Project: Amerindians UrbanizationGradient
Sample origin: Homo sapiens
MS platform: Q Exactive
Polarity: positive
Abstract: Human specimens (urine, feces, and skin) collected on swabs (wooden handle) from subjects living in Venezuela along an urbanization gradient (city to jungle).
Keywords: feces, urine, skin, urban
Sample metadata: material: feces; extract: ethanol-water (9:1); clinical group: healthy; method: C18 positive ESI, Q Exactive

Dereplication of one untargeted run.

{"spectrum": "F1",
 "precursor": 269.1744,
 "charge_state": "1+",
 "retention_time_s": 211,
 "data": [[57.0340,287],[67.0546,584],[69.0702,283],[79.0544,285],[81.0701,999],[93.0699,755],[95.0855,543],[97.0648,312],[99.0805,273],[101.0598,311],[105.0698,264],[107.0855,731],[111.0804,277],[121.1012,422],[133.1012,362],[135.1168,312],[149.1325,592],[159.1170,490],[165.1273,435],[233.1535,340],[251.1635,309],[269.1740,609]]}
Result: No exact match. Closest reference: FA 18:2;O3 ([M+H-H2O]+ 311.2217), shifted by -42.0470 (-C3H6). That gives C15H25O4+. The scaffold is a hypothesis.
Fragment ions: 67.0546 = C5H7+; 69.0702 = C5H9+; 79.0544 = C6H7+ (loss of C9H18O4); 81.0701 = C6H9+ (loss of C9H16O4); 93.0699 = C7H9+ (loss of C8H16O4); 95.0855 = C7H11+ (loss of C8H14O4); 97.0648 = C6H9O+ (loss of C9H16O3); 105.0698 = C8H9+ (loss of C7H16O4); 107.0855 = C8H11+ (loss of C7H14O4); 111.0804 = C7H11O+ (loss of C8H14O3); 149.1325 = C11H17+ (loss of C4H8O4); 159.1170 = C12H15+ (loss of C3H10O4); 165.1273 = C11H17O+ (loss of C4H8O3); 233.1535 = C15H21O2+ (loss of 2 H2O); 251.1635 = C15H23O3+ (loss of H2O); 269.1740 = C15H25O4+ (precursor)

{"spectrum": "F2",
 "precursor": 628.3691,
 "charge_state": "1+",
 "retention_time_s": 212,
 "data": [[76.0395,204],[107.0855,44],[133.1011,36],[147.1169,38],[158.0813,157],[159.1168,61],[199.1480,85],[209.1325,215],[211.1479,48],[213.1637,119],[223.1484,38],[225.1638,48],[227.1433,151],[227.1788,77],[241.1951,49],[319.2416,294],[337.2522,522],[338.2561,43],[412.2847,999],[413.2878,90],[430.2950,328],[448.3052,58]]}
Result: Ion C32H54NO11+, likely [M+H]+ of C32H53NO11; structure open. Likely class: Steroids and steroid derivatives.
Ranked candidates for C32H53NO11 [M+H]+: 0.08 CC(CCC(=O)NCC(=O)O)C1CCC2C3C(O)CC4CC(OC5OC(CO)C(O)C(O)C5O)CCC4(C)C3CC(O)C12C (in silico); 0.03 CC(CCC(=O)NCC(=O)O)C1CCC2C3C(O)CC4CC(O)CCC4(C)C3CC(OC3OC(CO)C(O)C(O)C3O)C12C (in silico); 0.89 not listed
Fragment ions: 76.0395 = C2H6NO2+; 107.0855 = C8H11+; 158.0813 = C7H12NO3+; 159.1168 = C12H15+; 199.1480 = C15H19+; 209.1325 = C16H17+; 211.1479 = C16H19+; 213.1637 = C16H21+; 225.1638 = C17H21+; 227.1433 = C16H19O+; 227.1788 = C17H23+; 241.1951 = C18H25+; 319.2416 = C24H31+; 337.2522 = C24H33O+; 412.2847 = C23H40O6+•; 430.2950 = C26H40NO4+ (loss of C6H14O7); 448.3052 = C26H42NO5+ (loss of C6H12O6)

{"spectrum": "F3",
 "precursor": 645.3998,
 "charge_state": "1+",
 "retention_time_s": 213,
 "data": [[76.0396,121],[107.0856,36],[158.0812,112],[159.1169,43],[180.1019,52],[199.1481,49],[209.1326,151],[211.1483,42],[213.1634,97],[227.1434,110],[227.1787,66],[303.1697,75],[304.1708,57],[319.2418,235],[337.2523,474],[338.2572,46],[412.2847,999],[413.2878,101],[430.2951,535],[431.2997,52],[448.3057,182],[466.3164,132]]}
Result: Ion C32H57N2O11+, likely [M+NH4]+ of C32H53NO11; structure open. Likely class: Steroids and steroid derivatives.
Ranked candidates for C32H53NO11 [M+NH4]+: 0.07 CC(CCC(=O)NCC(=O)O)C1CCC2C3C(O)CC4CC(OC5OC(CO)C(O)C(O)C5O)CCC4(C)C3CC(O)C12C (in silico); 0.04 CC(CCC(=O)NCC(=O)O)C1CCC2C3C(O)CC4CC(O)CCC4(C)C3CC(OC3OC(CO)C(O)C(O)C3O)C12C (in silico); 0.89 not listed
Fragment ions: 76.0396 = C2H6NO2+; 158.0812 = C7H12NO3+; 159.1169 = C12H15+; 180.1019 = C10H14NO2+; 199.1481 = C15H19+; 209.1326 = C16H17+; 211.1483 = C16H19+; 213.1634 = C16H21+; 227.1434 = C16H19O+; 227.1787 = C17H23+; 303.1697 = C17H23N2O3+; 304.1708 = C21H22NO+; 319.2418 = C24H31+; 337.2523 = C24H33O+; 412.2847 = C23H40O6+•; 448.3057 = C26H42NO5+ (loss of C6H15NO6); 466.3164 = C26H44NO6+ (loss of C6H13NO5)

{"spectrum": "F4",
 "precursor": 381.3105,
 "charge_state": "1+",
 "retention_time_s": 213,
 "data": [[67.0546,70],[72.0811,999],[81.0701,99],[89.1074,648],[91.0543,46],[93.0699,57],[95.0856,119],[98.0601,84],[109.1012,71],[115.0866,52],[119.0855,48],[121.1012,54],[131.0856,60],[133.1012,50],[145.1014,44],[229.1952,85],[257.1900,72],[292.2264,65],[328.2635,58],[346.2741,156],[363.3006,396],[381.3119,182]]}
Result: Ion C22H41N2O3+, likely [M+H]+ of C22H40N2O3; structure open.
Ranked candidates for C22H40N2O3 [M+H]+: 0.11 CCCCCC(O)C=CC1CCC(=O)C1CCCCC(=O)NCCCCN (in silico); 0.89 not listed
Fragment ions: 67.0546 = C5H7+; 72.0811 = C4H10N+; 81.0701 = C6H9+; 89.1074 = C4H13N2+; 91.0543 = C7H7+; 93.0699 = C7H9+; 95.0856 = C7H11+; 98.0601 = C5H8NO+; 109.1012 = C8H13+; 115.0866 = C5H11N2O+; 119.0855 = C9H11+; 131.0856 = C10H11+; 145.1014 = C11H13+; 292.2264 = C18H30NO2+ (loss of C4H11NO); 328.2635 = C22H34NO+ (loss of 2 H2O + NH3); 346.2741 = C22H36NO2+ (loss of H2O + NH3); 363.3006 = C22H39N2O2+ (loss of H2O); 381.3119 = C22H41N2O3+ (precursor)

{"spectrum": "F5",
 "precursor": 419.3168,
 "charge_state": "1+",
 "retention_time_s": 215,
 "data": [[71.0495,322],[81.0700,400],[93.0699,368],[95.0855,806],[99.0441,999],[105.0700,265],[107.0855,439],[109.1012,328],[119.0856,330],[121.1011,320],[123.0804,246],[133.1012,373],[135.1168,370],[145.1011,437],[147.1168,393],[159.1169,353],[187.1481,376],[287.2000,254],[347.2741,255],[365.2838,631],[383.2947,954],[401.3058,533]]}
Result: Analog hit: Deoxycholic acid | CC(CCC(=O)O)C1CCC2C3CCC4CC(O)CCC4(C)C3CC(O)C12C | [M+H-H2O]+ | delta +44.0262 | +C2H4O. Ion formula C26H43O4+. Treat the relationship as a lead only.
Fragment ions: 81.0700 = C6H9+; 93.0699 = C7H9+; 95.0855 = C7H11+; 105.0700 = C8H9+; 107.0855 = C8H11+; 109.1012 = C8H13+; 119.0856 = C9H11+; 123.0804 = C8H11O+; 145.1011 = C11H13+; 147.1168 = C11H15+; 159.1169 = C12H15+; 187.1481 = C14H19+; 365.2838 = C26H37O+ (loss of 3 H2O); 383.2947 = C26H39O2+ (loss of 2 H2O); 401.3058 = C26H41O3+ (loss of H2O)

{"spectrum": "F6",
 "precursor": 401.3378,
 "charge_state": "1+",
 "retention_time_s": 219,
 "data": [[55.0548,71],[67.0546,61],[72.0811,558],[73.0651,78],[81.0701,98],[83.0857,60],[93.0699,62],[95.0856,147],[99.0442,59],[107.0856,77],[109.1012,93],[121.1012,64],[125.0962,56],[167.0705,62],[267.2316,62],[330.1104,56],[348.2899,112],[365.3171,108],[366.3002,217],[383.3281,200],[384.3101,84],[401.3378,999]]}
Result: Ion C22H45N2O4+, likely [M+H]+ of C22H44N2O4; structure open.
Fragment ions: 55.0548 = C4H7+; 67.0546 = C5H7+; 72.0811 = C4H10N+; 73.0651 = C4H9O+; 81.0701 = C6H9+; 83.0857 = C6H11+; 93.0699 = C7H9+; 95.0856 = C7H11+; 99.0442 = C5H7O2+; 107.0856 = C8H11+; 109.1012 = C8H13+; 125.0962 = C8H13O+; 167.0705 = C9H11O3+; 267.2316 = C17H31O2+ (loss of C5H14N2O2); 348.2899 = C22H38NO2+ (loss of 2 H2O + NH3); 365.3171 = C22H41N2O2+ (loss of 2 H2O); 366.3002 = C22H40NO3+ (loss of H2O + NH3); 383.3281 = C22H43N2O3+ (loss of H2O); 384.3101 = C22H42NO4+ (loss of NH3); 401.3378 = C22H45N2O4+ (precursor)

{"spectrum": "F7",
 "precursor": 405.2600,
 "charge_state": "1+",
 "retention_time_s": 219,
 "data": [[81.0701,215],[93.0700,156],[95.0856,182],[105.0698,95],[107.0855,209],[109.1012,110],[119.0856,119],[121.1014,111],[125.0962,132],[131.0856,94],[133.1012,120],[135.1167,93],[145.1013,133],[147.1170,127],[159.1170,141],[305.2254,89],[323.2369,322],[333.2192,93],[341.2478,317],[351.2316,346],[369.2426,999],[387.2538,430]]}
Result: Ion C24H37O5+, likely [M+H]+ of C24H36O5; structure open. Likely class: Steroids and steroid derivatives.
Fragment ions: 81.0701 = C6H9+; 93.0700 = C7H9+; 95.0856 = C7H11+; 105.0698 = C8H9+; 107.0855 = C8H11+; 109.1012 = C8H13+; 119.0856 = C9H11+; 125.0962 = C8H13O+; 131.0856 = C10H11+; 145.1013 = C11H13+; 147.1170 = C11H15+; 159.1170 = C12H15+; 305.2254 = C23H29+ (loss of CH8O5); 323.2369 = C23H31O+ (loss of CH6O4); 341.2478 = C23H33O2+ (loss of CH2O2 + H2O); 351.2316 = C24H31O2+ (loss of 3 H2O); 369.2426 = C24H33O3+ (loss of 2 H2O); 387.2538 = C24H35O4+ (loss of H2O)

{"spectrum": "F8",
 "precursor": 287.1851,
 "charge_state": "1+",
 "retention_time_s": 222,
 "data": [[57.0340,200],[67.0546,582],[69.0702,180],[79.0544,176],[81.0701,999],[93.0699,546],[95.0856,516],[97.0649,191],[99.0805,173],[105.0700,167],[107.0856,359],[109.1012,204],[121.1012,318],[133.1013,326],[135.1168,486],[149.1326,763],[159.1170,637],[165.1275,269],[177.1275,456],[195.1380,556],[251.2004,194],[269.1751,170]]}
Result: The ion is C15H27O5+.
Fragment ions: 57.0340 = C3H5O+; 67.0546 = C5H7+; 69.0702 = C5H9+; 79.0544 = C6H7+; 81.0701 = C6H9+; 93.0699 = C7H9+ (loss of C8H18O5); 95.0856 = C7H11+ (loss of C8H16O5); 97.0649 = C6H9O+ (loss of C9H18O4); 99.0805 = C6H11O+ (loss of C9H16O4); 105.0700 = C8H9+ (loss of C7H18O5); 107.0856 = C8H11+ (loss of C7H16O5); 109.1012 = C8H13+ (loss of C7H14O5); 149.1326 = C11H17+ (loss of C4H10O5); 159.1170 = C12H15+ (loss of C3H12O5); 165.1275 = C11H17O+ (loss of C4H10O4); 177.1275 = C12H17O+ (loss of C3H10O4); 195.1380 = C12H19O2+ (loss of C3H8O3); 269.1751 = C15H25O4+ (loss of H2O)

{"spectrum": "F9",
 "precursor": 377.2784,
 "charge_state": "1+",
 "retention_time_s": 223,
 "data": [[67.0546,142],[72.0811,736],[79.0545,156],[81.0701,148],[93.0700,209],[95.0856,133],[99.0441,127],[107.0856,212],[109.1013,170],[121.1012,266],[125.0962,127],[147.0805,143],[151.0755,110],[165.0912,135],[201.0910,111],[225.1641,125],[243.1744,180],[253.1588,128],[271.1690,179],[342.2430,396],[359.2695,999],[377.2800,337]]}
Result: Ion C22H37N2O3+, likely [M+H]+ of C22H36N2O3; structure open.
Fragment ions: 67.0546 = C5H7+; 72.0811 = C4H10N+; 79.0545 = C6H7+; 81.0701 = C6H9+; 93.0700 = C7H9+; 95.0856 = C7H11+; 99.0441 = C5H7O2+; 107.0856 = C8H11+; 109.1013 = C8H13+; 125.0962 = C8H13O+; 147.0805 = C10H11O+; 151.0755 = C9H11O2+; 165.0912 = C10H13O2+; 201.0910 = C13H13O2+ (loss of C9H24N2O); 243.1744 = C17H23O+ (loss of C5H14N2O2); 342.2430 = C22H32NO2+ (loss of H2O + NH3); 359.2695 = C22H35N2O2+ (loss of H2O); 377.2800 = C22H37N2O3+ (precursor)

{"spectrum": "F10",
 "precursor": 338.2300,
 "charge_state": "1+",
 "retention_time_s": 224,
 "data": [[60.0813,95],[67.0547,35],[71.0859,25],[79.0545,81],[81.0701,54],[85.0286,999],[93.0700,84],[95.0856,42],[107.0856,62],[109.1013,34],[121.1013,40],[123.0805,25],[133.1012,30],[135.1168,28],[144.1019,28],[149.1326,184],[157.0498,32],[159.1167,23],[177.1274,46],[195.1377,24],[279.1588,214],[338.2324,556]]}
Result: The ion is C19H32NO4+. Likely class: Fatty Acyls.
Fragment ions: 60.0813 = C3H10N+; 79.0545 = C6H7+; 81.0701 = C6H9+; 85.0286 = C4H5O2+; 93.0700 = C7H9+; 95.0856 = C7H11+; 107.0856 = C8H11+; 149.1326 = C11H17+ (loss of C8H15NO4); 177.1274 = C12H17O+ (loss of C7H15NO3); 279.1588 = C16H23O4+ (loss of C3H9N); 338.2324 = C19H32NO4+ (precursor)

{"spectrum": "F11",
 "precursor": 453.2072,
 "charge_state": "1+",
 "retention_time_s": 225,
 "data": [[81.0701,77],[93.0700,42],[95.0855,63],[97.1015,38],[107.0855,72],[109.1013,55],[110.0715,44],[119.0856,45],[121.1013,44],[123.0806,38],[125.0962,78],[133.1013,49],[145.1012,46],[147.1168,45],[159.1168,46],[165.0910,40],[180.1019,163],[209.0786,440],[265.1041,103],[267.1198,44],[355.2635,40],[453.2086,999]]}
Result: Ion C21H34NaO9+, likely [M+Na]+ of C21H34O9; structure open.
Fragment ions: 81.0701 = C6H9+; 93.0700 = C7H9+; 95.0855 = C7H11+; 97.1015 = C7H13+; 107.0855 = C8H11+; 109.1013 = C8H13+; 119.0856 = C9H11+; 123.0806 = C8H11O+; 125.0962 = C8H13O+; 145.1012 = C11H13+; 147.1168 = C11H15+; 159.1168 = C12H15+; 165.0910 = C10H13O2+; 209.0786 = C9H14NaO4+; 265.1041 = C12H18NaO5+ (loss of C9H16O4); 267.1198 = C12H20NaO5+ (loss of C9H14O4); 453.2086 = C21H34NaO9+ (precursor)

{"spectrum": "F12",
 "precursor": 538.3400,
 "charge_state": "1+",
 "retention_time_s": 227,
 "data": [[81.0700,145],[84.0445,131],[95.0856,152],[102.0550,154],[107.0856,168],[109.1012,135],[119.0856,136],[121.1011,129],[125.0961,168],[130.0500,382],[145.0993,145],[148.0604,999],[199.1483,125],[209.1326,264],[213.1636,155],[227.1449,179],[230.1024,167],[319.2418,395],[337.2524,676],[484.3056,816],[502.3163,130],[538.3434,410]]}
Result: Level 2: Glu-CA | C29H47NO8 | [M+H]+ | CC(CCC(=O)NC(CCC(=O)O)C(=O)O)C1CCC2C3C(O)CC4CC(O)CCC4(C)C3CC(O)C12C Could also be Glu-aMCA (CC(CCC(=O)NC(CCC(=O)O)C(=O)O)C1CCC2C3C(O)C(O)C4CC(O)CCC4(C)C3CCC12C).
Fragment ions: 81.0700 = C6H9+; 84.0445 = C4H6NO+; 95.0856 = C7H11+; 102.0550 = C4H8NO2+; 107.0856 = C8H11+; 109.1012 = C8H13+; 119.0856 = C9H11+; 130.0500 = C5H8NO3+; 148.0604 = C5H10NO4+; 199.1483 = C15H19+; 209.1326 = C16H17+; 213.1636 = C16H21+; 230.1024 = C10H16NO5+; 484.3056 = C29H42NO5+ (loss of 3 H2O); 502.3163 = C29H44NO6+ (loss of 2 H2O); 538.3434 = C29H48NO8+ (precursor)
